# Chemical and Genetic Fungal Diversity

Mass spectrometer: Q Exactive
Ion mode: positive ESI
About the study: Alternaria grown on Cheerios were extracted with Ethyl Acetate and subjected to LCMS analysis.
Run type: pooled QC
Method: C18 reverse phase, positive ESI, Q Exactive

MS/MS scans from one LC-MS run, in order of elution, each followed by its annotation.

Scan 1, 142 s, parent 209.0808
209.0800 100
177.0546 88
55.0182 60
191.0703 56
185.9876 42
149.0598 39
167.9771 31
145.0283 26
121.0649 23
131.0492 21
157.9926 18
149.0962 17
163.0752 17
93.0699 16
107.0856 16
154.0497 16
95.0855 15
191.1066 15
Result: Ion formula C11H13O4+; adduct and structure open. May be an in-source fragment. Estimated probability 1.00.
Peak formulas, by exact mass: 55.0182 = C3H3O+; 93.0699 = C7H9+; 95.0855 = C7H11+; 107.0856 = C8H11+; 121.0649 = C8H9O+ (C3H4O3 lost); 131.0492 = C9H7O+ (C2H6O3 lost); 145.0283 = C9H5O2+ (C2H8O2 lost); 149.0598 = C9H9O2+ (C2H4O2 lost); 163.0752 = C10H11O2+ (CH2O2 lost); 177.0546 = C10H9O3+ (CH4O lost); 191.0703 = C11H11O3+ (H2O lost); 209.0800 = C11H13O4+ (precursor)

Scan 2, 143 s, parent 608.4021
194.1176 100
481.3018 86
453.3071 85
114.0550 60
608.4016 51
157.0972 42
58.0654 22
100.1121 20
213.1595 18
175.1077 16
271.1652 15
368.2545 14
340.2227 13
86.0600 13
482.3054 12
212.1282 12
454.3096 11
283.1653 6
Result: C31H54N5O7+; most likely C31H53N5O7 as [M+H]+. No structure assigned. Estimated probability 1.00.
Peak formulas, by exact mass: 58.0654 = C3H8N+; 86.0600 = C4H8NO+; 100.1121 = C6H14N+; 114.0550 = C5H8NO2+; 157.0972 = C7H13N2O2+; 175.1077 = C7H15N2O3+; 194.1176 = C11H16NO2+; 212.1282 = C11H18NO3+; 213.1595 = C11H21N2O2+; 271.1652 = C13H23N2O4+; 283.1653 = C14H23N2O4+; 340.2227 = C17H30N3O4+; 368.2545 = C19H34N3O4+; 453.3071 = C23H41N4O5+; 481.3018 = C24H41N4O6+; 608.4016 = C31H54N5O7+ (precursor)
Possible structures for C31H53N5O7 [M+H]+ (probability): CCC(C)C1NC(=O)C2CCCN2C(=O)C(C(C)CC)OC(=O)CCNC(=O)C(C)N(C)C(=O)C(C(C)CC)N(C)C1=O (0.07); CCC(C)C1N=C(O)C2CCCN2C(=O)C(CC(C)C)OC(=O)CCN=C(O)C(C)N(C)C(=O)C(C(C)CC)N(C)C1=O (0.06); none of these (0.87)

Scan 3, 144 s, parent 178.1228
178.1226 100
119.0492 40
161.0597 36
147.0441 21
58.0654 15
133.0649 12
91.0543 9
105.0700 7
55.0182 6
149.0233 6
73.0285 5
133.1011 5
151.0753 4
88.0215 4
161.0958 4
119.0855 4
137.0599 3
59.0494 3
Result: Ion formula C11H16NO+; adduct and structure open. Estimated probability 0.96.
Peak formulas, by exact mass: 55.0182 = C3H3O+; 58.0654 = C3H8N+; 59.0494 = C3H7O+; 91.0543 = C7H7+ (C4H9NO lost); 105.0700 = C8H9+ (C3H7NO lost); 119.0492 = C8H7O+ (C3H9N lost); 119.0855 = C9H11+ (C2H5NO lost); 133.0649 = C9H9O+ (C2H7N lost); 133.1011 = C10H13+ (CH3NO lost); 161.0958 = C11H13O+ (NH3 lost); 178.1226 = C11H16NO+ (precursor)
Possible structures for C11H16NO [M]+ (probability): (2-formylphenyl)methyl-trimethylazanium, C[N+](C)(C)Cc1ccccc1C=O (0.25); trimethyl(phenacyl)azanium, C[N+](C)(C)CC(=O)c1ccccc1 (0.04); (3-formylphenyl)methyl-trimethylazanium, C[N+](C)(C)Cc1cccc(C=O)c1 (0.03); none of these (0.68)

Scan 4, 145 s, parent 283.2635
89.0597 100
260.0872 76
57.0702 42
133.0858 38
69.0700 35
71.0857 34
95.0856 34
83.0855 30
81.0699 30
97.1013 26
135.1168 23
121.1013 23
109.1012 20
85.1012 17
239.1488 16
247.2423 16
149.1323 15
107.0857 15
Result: Ion formula C18H35O2+; adduct and structure open. Estimated probability 1.00.
Peak formulas, by exact mass: 57.0702 = C4H9+; 69.0700 = C5H9+; 71.0857 = C5H11+; 81.0699 = C6H9+; 83.0855 = C6H11+; 85.1012 = C6H13+; 95.0856 = C7H11+; 97.1013 = C7H13+; 107.0857 = C8H11+; 109.1012 = C8H13+; 135.1168 = C10H15+; 149.1323 = C11H17+; 247.2423 = C18H31+ (2 H2O lost)

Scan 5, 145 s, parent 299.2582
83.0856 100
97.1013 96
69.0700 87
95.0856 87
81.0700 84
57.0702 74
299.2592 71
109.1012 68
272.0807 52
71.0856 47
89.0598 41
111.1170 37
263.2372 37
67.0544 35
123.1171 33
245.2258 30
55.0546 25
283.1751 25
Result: Ion formula C18H35O3+; adduct and structure open. Estimated probability 1.00.
Peak formulas, by exact mass: 55.0546 = C4H7+; 57.0702 = C4H9+; 67.0544 = C5H7+; 69.0700 = C5H9+; 71.0856 = C5H11+; 81.0700 = C6H9+; 83.0856 = C6H11+; 95.0856 = C7H11+; 97.1013 = C7H13+; 109.1012 = C8H13+; 111.1170 = C8H15+; 123.1171 = C9H15+; 245.2258 = C18H29+ (3 H2O lost); 263.2372 = C18H31O+ (2 H2O lost); 299.2592 = C18H35O3+ (precursor)

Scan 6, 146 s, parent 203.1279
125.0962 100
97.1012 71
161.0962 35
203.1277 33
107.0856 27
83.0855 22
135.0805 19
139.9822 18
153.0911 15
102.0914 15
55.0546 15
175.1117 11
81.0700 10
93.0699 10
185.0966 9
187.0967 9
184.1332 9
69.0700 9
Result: C10H19O4+; most likely C10H18O4 as [M+H]+. No structure assigned. Estimated probability 0.97.
Peak formulas, by exact mass: 55.0546 = C4H7+; 69.0700 = C5H9+; 81.0700 = C6H9+; 83.0855 = C6H11+; 93.0699 = C7H9+; 97.1012 = C7H13+; 107.0856 = C8H11+ (C2H8O4 lost); 125.0962 = C8H13O+ (C2H6O3 lost); 135.0805 = C9H11O+ (CH8O3 lost); 153.0911 = C9H13O2+ (CH6O2 lost); 187.0967 = C9H15O4+ (CH4 lost); 203.1277 = C10H19O4+ (precursor)
Possible structures for C10H18O4 [M+H]+ (probability): COC(=O)CCCCCCCC(=O)O (0.26); Sebacic acid, O=C(O)CCCCCCCCC(=O)O (0.12); none of these (0.62)

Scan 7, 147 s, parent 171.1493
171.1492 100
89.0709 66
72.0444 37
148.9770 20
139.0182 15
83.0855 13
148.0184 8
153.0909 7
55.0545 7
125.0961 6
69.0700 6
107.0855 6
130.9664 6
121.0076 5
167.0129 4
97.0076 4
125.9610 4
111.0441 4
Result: C9H19N2O+; most likely C9H18N2O as [M+H]+. No structure assigned. Estimated probability 0.93.
Peak formulas, by exact mass: 55.0545 = C4H7+; 69.0700 = C5H9+; 72.0444 = C3H6NO+ (C6H13N lost); 83.0855 = C6H11+ (C3H8N2O lost); 89.0709 = C3H9N2O+ (C6H10 lost); 107.0855 = C8H11+ (CH8N2O lost); 125.0961 = C8H13O+ (CH6N2 lost); 171.1492 = C9H19N2O+ (precursor)

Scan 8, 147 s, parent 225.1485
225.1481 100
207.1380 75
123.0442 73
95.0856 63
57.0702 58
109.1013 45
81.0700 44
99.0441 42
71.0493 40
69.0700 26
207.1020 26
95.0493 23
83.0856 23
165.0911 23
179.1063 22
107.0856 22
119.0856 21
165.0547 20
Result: C13H21O3+; most likely C13H20O3 as [M+H]+. No structure assigned. Estimated probability 0.81.
Peak formulas, by exact mass: 57.0702 = C4H9+; 69.0700 = C5H9+; 71.0493 = C4H7O+; 81.0700 = C6H9+; 83.0856 = C6H11+; 95.0493 = C6H7O+; 95.0856 = C7H11+; 99.0441 = C5H7O2+; 107.0856 = C8H11+; 109.1013 = C8H13+; 119.0856 = C9H11+; 123.0442 = C7H7O2+; 165.0911 = C10H13O2+ (C3H8O lost); 179.1063 = C11H15O2+ (C2H6O lost); 207.1380 = C13H19O2+ (H2O lost); 225.1481 = C13H21O3+ (precursor)

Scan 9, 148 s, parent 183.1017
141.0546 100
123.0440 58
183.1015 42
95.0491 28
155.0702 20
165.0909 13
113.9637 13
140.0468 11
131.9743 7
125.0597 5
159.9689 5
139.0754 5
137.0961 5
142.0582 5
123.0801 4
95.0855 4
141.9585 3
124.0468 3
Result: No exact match. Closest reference: 2-Methyl-5-(prop-1-en-2-yl)cyclohex-3-enone, C=C(C)C1C=CC(C)C(=O)C1 ([M+H]+ 151.1117), shifted by +31.9898 (+O2). So [M+H]+ of C10H14O3. Treat the relationship as a lead only.
Peak formulas, by exact mass: 95.0491 = C6H7O+ (C4H8O2 lost); 95.0855 = C7H11+ (C3H4O3 lost); 123.0440 = C7H7O2+ (C3H8O lost); 123.0801 = C8H11O+ (C2H4O2 lost); 125.0597 = C7H9O2+ (C3H6O lost); 139.0754 = C8H11O2+ (C2H4O lost); 140.0468 = C7H8O3+•; 141.0546 = C7H9O3+ (C3H6 lost); 155.0702 = C8H11O3+ (C2H4 lost); 165.0909 = C10H13O2+ (H2O lost); 183.1015 = C10H15O3+ (precursor)

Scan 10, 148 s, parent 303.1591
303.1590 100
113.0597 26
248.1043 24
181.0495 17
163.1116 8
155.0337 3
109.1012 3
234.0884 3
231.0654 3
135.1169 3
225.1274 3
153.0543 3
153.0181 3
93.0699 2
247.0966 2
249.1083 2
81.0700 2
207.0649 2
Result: Ion formula C18H23O4+; adduct and structure open. Estimated probability 0.98.
Peak formulas, by exact mass: 81.0700 = C6H9+; 93.0699 = C7H9+; 109.1012 = C8H13+; 113.0597 = C6H9O2+; 135.1169 = C10H15+; 153.0181 = C7H5O4+; 153.0543 = C8H9O3+; 155.0337 = C7H7O4+; 163.1116 = C11H15O+; 181.0495 = C9H9O4+; 207.0649 = C11H11O4+ (C7H12 lost); 225.1274 = C16H17O+ (C2H6O3 lost); 231.0654 = C13H11O4+ (C5H12 lost); 234.0884 = C13H14O4+•; 247.0966 = C14H15O4+ (C4H8 lost); 248.1043 = C14H16O4+•; 303.1590 = C18H23O4+ (precursor)

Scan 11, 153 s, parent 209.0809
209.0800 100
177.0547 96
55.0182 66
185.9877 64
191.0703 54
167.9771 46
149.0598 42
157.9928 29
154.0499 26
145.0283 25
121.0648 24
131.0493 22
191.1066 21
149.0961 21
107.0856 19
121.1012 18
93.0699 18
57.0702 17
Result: Ion formula C11H13O4+; adduct and structure open. May be an in-source fragment. Estimated probability 1.00.
Peak formulas, by exact mass: 55.0182 = C3H3O+; 57.0702 = C4H9+; 93.0699 = C7H9+; 107.0856 = C8H11+; 121.0648 = C8H9O+ (C3H4O3 lost); 131.0493 = C9H7O+ (C2H6O3 lost); 145.0283 = C9H5O2+ (C2H8O2 lost); 149.0598 = C9H9O2+ (C2H4O2 lost); 177.0547 = C10H9O3+ (CH4O lost); 191.0703 = C11H11O3+ (H2O lost); 209.0800 = C11H13O4+ (precursor)

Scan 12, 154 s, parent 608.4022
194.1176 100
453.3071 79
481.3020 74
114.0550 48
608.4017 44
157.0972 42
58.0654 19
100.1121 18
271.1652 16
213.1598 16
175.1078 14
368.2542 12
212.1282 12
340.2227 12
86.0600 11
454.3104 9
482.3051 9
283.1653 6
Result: Ion formula C31H54N5O7+; adduct and structure open. Class: Peptidomimetics. Estimated probability 1.00.
Peak formulas, by exact mass: 58.0654 = C3H8N+; 86.0600 = C4H8NO+; 100.1121 = C6H14N+; 114.0550 = C5H8NO2+; 157.0972 = C7H13N2O2+; 175.1078 = C7H15N2O3+; 194.1176 = C11H16NO2+; 212.1282 = C11H18NO3+; 213.1598 = C11H21N2O2+; 271.1652 = C13H23N2O4+; 283.1653 = C14H23N2O4+; 340.2227 = C17H30N3O4+; 368.2542 = C19H34N3O4+; 453.3071 = C23H41N4O5+; 481.3020 = C24H41N4O6+; 608.4017 = C31H54N5O7+ (precursor)

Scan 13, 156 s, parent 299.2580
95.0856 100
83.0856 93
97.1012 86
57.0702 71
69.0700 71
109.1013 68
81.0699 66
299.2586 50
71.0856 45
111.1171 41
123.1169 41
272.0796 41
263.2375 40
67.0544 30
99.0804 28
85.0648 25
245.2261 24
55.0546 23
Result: Ion formula C18H35O3+; adduct and structure open. Estimated probability 1.00.
Peak formulas, by exact mass: 55.0546 = C4H7+; 57.0702 = C4H9+; 67.0544 = C5H7+; 69.0700 = C5H9+; 71.0856 = C5H11+; 81.0699 = C6H9+; 83.0856 = C6H11+; 85.0648 = C5H9O+; 95.0856 = C7H11+; 97.1012 = C7H13+; 99.0804 = C6H11O+; 109.1013 = C8H13+; 111.1171 = C8H15+; 123.1169 = C9H15+; 245.2261 = C18H29+ (3 H2O lost); 263.2375 = C18H31O+ (2 H2O lost); 299.2586 = C18H35O3+ (precursor)

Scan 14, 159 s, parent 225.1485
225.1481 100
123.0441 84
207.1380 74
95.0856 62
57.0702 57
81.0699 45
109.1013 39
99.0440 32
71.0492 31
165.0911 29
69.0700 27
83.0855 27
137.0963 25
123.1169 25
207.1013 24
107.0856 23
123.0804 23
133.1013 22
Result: C13H21O3+; most likely C13H20O3 as [M+H]+. No structure assigned. Estimated probability 0.81.
Peak formulas, by exact mass: 57.0702 = C4H9+; 69.0700 = C5H9+; 71.0492 = C4H7O+; 81.0699 = C6H9+; 83.0855 = C6H11+; 95.0856 = C7H11+; 99.0440 = C5H7O2+; 107.0856 = C8H11+; 109.1013 = C8H13+; 123.0441 = C7H7O2+; 123.0804 = C8H11O+; 123.1169 = C9H15+; 133.1013 = C10H13+ (C3H8O3 lost); 137.0963 = C9H13O+ (C4H8O2 lost); 165.0911 = C10H13O2+ (C3H8O lost); 207.1380 = C13H19O2+ (H2O lost); 225.1481 = C13H21O3+ (precursor)

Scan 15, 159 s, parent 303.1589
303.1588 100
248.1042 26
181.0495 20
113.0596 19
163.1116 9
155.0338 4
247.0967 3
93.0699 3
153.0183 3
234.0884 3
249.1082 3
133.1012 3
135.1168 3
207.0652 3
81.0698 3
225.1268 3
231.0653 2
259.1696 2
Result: Ion formula C18H23O4+; adduct and structure open. Estimated probability 0.98.
Peak formulas, by exact mass: 81.0698 = C6H9+; 93.0699 = C7H9+; 113.0596 = C6H9O2+; 133.1012 = C10H13+; 135.1168 = C10H15+; 153.0183 = C7H5O4+; 155.0338 = C7H7O4+; 163.1116 = C11H15O+; 181.0495 = C9H9O4+; 207.0652 = C11H11O4+ (C7H12 lost); 225.1268 = C16H17O+ (C2H6O3 lost); 231.0653 = C13H11O4+ (C5H12 lost); 234.0884 = C13H14O4+•; 247.0967 = C14H15O4+ (C4H8 lost); 248.1042 = C14H16O4+•; 259.1696 = C17H23O2+ (CO2 lost); 303.1588 = C18H23O4+ (precursor)

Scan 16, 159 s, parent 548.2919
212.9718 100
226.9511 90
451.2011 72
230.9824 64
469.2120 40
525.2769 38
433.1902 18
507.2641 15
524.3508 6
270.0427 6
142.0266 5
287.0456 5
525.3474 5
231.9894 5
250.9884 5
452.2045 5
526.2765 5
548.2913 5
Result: No confident match or formula.

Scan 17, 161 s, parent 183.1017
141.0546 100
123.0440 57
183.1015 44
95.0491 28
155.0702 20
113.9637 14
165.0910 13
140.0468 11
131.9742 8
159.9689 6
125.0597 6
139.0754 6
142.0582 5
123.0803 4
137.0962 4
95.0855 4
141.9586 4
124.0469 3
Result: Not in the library, but it fragments like 2-Methyl-5-(prop-1-en-2-yl)cyclohex-3-enone (C=C(C)C1C=CC(C)C(=O)C1) offset by +31.9898 = +O2. So [M+H]+ of C10H14O3. The formula is firmer than the structure.
Peak formulas, by exact mass: 95.0491 = C6H7O+ (C4H8O2 lost); 95.0855 = C7H11+ (C3H4O3 lost); 123.0440 = C7H7O2+ (C3H8O lost); 123.0803 = C8H11O+ (C2H4O2 lost); 125.0597 = C7H9O2+ (C3H6O lost); 139.0754 = C8H11O2+ (C2H4O lost); 140.0468 = C7H8O3+•; 141.0546 = C7H9O3+ (C3H6 lost); 155.0702 = C8H11O3+ (C2H4 lost); 165.0910 = C10H13O2+ (H2O lost); 183.1015 = C10H15O3+ (precursor)

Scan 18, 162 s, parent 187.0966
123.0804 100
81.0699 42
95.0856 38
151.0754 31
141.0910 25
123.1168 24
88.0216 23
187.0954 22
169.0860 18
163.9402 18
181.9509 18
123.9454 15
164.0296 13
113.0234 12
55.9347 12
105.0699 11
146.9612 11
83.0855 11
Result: C9H15O4+; most likely C9H14O4 as [M+H]+. No structure assigned. Estimated probability 0.92.
Peak formulas, by exact mass: 81.0699 = C6H9+; 83.0855 = C6H11+; 95.0856 = C7H11+ (C2H4O4 lost); 105.0699 = C8H9+ (CH6O4 lost); 113.0234 = C5H5O3+ (C4H10O lost); 123.0804 = C8H11O+ (CH2O2 + H2O lost); 141.0910 = C8H13O2+ (CH2O2 lost); 151.0754 = C9H11O2+ (2 H2O lost); 169.0860 = C9H13O3+ (H2O lost); 187.0954 = C9H15O4+ (precursor)

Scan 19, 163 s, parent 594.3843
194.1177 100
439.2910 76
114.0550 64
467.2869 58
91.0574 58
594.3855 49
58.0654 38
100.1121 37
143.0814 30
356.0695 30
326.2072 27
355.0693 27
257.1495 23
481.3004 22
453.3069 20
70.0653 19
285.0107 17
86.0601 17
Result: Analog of cyclo[N(Me)Ala-bAla-D-OLeu-Pro-Ile-N(Me)Ile] (CCC(C)C1NC(=O)C2CCCN2C(=O)C(CC(C)C)OC(=O)CCNC(=O)C(C)N(C)C(=O)C(C(C)CC)N(C)C1=O); mass difference -14.0157, -CH2. So [M+H]+ of C30H51N5O7. Treat the relationship as a lead only.
Peak formulas, by exact mass: 58.0654 = C3H8N+; 86.0601 = C4H8NO+; 100.1121 = C6H14N+; 114.0550 = C5H8NO2+; 143.0814 = C6H11N2O2+; 194.1177 = C11H16NO2+; 257.1495 = C12H21N2O4+; 326.2072 = C16H28N3O4+; 439.2910 = C22H39N4O5+; 453.3069 = C23H41N4O5+; 467.2869 = C23H39N4O6+; 481.3004 = C24H41N4O6+; 594.3855 = C30H52N5O7+ (precursor)

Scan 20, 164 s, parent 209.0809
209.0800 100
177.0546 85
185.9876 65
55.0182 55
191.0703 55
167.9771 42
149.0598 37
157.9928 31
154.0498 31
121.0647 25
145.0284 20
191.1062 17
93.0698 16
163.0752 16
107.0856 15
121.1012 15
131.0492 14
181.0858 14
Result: Ion formula C11H13O4+; adduct and structure open. May be an in-source fragment. Estimated probability 1.00.
Peak formulas, by exact mass: 55.0182 = C3H3O+; 93.0698 = C7H9+; 107.0856 = C8H11+; 121.0647 = C8H9O+ (C3H4O3 lost); 131.0492 = C9H7O+ (C2H6O3 lost); 145.0284 = C9H5O2+ (C2H8O2 lost); 149.0598 = C9H9O2+ (C2H4O2 lost); 163.0752 = C10H11O2+ (CH2O2 lost); 177.0546 = C10H9O3+ (CH4O lost); 181.0858 = C10H13O3+ (CO lost); 191.0703 = C11H11O3+ (H2O lost); 209.0800 = C11H13O4+ (precursor)

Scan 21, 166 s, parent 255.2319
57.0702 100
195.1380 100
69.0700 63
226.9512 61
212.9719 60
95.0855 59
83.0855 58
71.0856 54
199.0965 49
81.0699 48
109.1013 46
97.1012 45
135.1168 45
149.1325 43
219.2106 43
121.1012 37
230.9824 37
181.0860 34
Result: Ion formula C16H31O2+; adduct and structure open. Class: Fatty Acyls. Estimated probability 1.00.
Peak formulas, by exact mass: 57.0702 = C4H9+; 69.0700 = C5H9+; 71.0856 = C5H11+; 81.0699 = C6H9+; 83.0855 = C6H11+; 95.0855 = C7H11+; 97.1012 = C7H13+; 109.1013 = C8H13+; 135.1168 = C10H15+; 219.2106 = C16H27+ (2 H2O lost)

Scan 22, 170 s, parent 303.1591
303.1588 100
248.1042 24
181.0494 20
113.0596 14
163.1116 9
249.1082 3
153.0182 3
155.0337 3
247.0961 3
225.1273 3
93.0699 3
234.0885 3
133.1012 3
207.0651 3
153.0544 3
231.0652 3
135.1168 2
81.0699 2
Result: Ion formula C18H23O4+; adduct and structure open. Estimated probability 0.98.
Peak formulas, by exact mass: 81.0699 = C6H9+; 93.0699 = C7H9+; 113.0596 = C6H9O2+; 133.1012 = C10H13+; 135.1168 = C10H15+; 153.0182 = C7H5O4+; 153.0544 = C8H9O3+; 155.0337 = C7H7O4+; 163.1116 = C11H15O+; 181.0494 = C9H9O4+; 207.0651 = C11H11O4+ (C7H12 lost); 225.1273 = C16H17O+ (C2H6O3 lost); 231.0652 = C13H11O4+ (C5H12 lost); 234.0885 = C13H14O4+•; 247.0961 = C14H15O4+ (C4H8 lost); 248.1042 = C14H16O4+•; 303.1588 = C18H23O4+ (precursor)

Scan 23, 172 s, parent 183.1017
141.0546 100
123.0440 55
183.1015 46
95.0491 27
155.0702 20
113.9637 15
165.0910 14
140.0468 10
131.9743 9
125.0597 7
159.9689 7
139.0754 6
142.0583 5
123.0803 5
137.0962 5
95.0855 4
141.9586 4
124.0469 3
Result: Level 3: related to the [M+H]+ ion of 2-Methyl-5-(prop-1-en-2-yl)cyclohex-3-enone, C=C(C)C1C=CC(C)C(=O)C1, with +O2 (+31.9898 Da). So [M+H]+ of C10H14O3. Treat the relationship as a lead only.
Peak formulas, by exact mass: 95.0491 = C6H7O+ (C4H8O2 lost); 95.0855 = C7H11+ (C3H4O3 lost); 123.0440 = C7H7O2+ (C3H8O lost); 123.0803 = C8H11O+ (C2H4O2 lost); 125.0597 = C7H9O2+ (C3H6O lost); 139.0754 = C8H11O2+ (C2H4O lost); 140.0468 = C7H8O3+•; 141.0546 = C7H9O3+ (C3H6 lost); 155.0702 = C8H11O3+ (C2H4 lost); 165.0910 = C10H13O2+ (H2O lost); 183.1015 = C10H15O3+ (precursor)

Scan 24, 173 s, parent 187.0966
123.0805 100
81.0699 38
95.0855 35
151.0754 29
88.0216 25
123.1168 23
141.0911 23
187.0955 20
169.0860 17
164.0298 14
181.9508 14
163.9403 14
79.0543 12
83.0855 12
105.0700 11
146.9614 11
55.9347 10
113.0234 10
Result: C9H15O4+; most likely C9H14O4 as [M+H]+. No structure assigned. Estimated probability 0.92.
Peak formulas, by exact mass: 79.0543 = C6H7+; 81.0699 = C6H9+; 83.0855 = C6H11+; 95.0855 = C7H11+ (C2H4O4 lost); 105.0700 = C8H9+ (CH6O4 lost); 113.0234 = C5H5O3+ (C4H10O lost); 123.0805 = C8H11O+ (CH2O2 + H2O lost); 141.0911 = C8H13O2+ (CH2O2 lost); 151.0754 = C9H11O2+ (2 H2O lost); 169.0860 = C9H13O3+ (H2O lost); 187.0955 = C9H15O4+ (precursor)

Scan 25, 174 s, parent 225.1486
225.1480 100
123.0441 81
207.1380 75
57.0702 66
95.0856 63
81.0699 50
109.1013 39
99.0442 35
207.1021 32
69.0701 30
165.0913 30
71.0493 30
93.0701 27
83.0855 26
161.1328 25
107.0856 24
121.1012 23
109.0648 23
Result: C13H21O3+; most likely C13H20O3 as [M+H]+. No structure assigned. Estimated probability 0.81.
Peak formulas, by exact mass: 57.0702 = C4H9+; 69.0701 = C5H9+; 71.0493 = C4H7O+; 81.0699 = C6H9+; 83.0855 = C6H11+; 93.0701 = C7H9+; 95.0856 = C7H11+; 99.0442 = C5H7O2+; 107.0856 = C8H11+; 109.0648 = C7H9O+; 109.1013 = C8H13+; 123.0441 = C7H7O2+; 161.1328 = C12H17+ (CH2O2 + H2O lost); 165.0913 = C10H13O2+ (C3H8O lost); 207.1380 = C13H19O2+ (H2O lost); 225.1480 = C13H21O3+ (precursor)

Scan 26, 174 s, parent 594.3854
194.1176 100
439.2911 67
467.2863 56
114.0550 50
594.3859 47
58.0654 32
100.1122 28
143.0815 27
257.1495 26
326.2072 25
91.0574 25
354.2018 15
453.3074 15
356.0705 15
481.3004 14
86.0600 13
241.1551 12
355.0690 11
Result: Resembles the [M+H]+ spectrum of cyclo[N(Me)Ala-bAla-D-OLeu-Pro-Ile-N(Me)Ile] (CCC(C)C1NC(=O)C2CCCN2C(=O)C(CC(C)C)OC(=O)CCNC(=O)C(C)N(C)C(=O)C(C(C)CC)N(C)C1=O, m/z 608.4018); the precursor differs by -CH2. That gives C30H51N5O7 ([M+H]+). Probably one CH2 fewer (demethylated form or lower homolog); the site is not known. The scaffold is a hypothesis.
Peak formulas, by exact mass: 58.0654 = C3H8N+; 86.0600 = C4H8NO+; 100.1122 = C6H14N+; 114.0550 = C5H8NO2+; 143.0815 = C6H11N2O2+; 194.1176 = C11H16NO2+; 257.1495 = C12H21N2O4+; 326.2072 = C16H28N3O4+; 439.2911 = C22H39N4O5+; 453.3074 = C23H41N4O5+; 467.2863 = C23H39N4O6+; 481.3004 = C24H41N4O6+; 594.3859 = C30H52N5O7+ (precursor)

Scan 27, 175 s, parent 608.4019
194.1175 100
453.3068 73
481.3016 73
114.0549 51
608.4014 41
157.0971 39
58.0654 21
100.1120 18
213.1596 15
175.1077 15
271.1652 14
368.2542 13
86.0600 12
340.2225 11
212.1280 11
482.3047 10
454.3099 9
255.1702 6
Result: Ion formula C31H54N5O7+; adduct and structure open. Estimated probability 1.00.
Peak formulas, by exact mass: 58.0654 = C3H8N+; 86.0600 = C4H8NO+; 100.1120 = C6H14N+; 114.0549 = C5H8NO2+; 157.0971 = C7H13N2O2+; 175.1077 = C7H15N2O3+; 194.1175 = C11H16NO2+; 212.1280 = C11H18NO3+; 213.1596 = C11H21N2O2+; 255.1702 = C13H23N2O3+; 271.1652 = C13H23N2O4+; 340.2225 = C17H30N3O4+; 368.2542 = C19H34N3O4+; 453.3068 = C23H41N4O5+; 481.3016 = C24H41N4O6+; 608.4014 = C31H54N5O7+ (precursor)

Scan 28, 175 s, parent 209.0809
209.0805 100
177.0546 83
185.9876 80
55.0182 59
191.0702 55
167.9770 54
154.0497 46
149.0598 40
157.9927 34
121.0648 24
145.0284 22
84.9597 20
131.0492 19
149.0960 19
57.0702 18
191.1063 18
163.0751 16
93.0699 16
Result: Ion formula C11H13O4+; adduct and structure open. May be an in-source fragment. Estimated probability 1.00.
Peak formulas, by exact mass: 55.0182 = C3H3O+; 57.0702 = C4H9+; 93.0699 = C7H9+; 121.0648 = C8H9O+ (C3H4O3 lost); 131.0492 = C9H7O+ (C2H6O3 lost); 145.0284 = C9H5O2+ (C2H8O2 lost); 149.0598 = C9H9O2+ (C2H4O2 lost); 163.0751 = C10H11O2+ (CH2O2 lost); 177.0546 = C10H9O3+ (CH4O lost); 191.0702 = C11H11O3+ (H2O lost); 209.0805 = C11H13O4+ (precursor)

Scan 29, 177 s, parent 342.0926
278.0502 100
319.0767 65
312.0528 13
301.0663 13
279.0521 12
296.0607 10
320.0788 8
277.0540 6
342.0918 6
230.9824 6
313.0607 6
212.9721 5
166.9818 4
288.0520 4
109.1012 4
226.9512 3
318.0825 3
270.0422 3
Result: Not annotated.
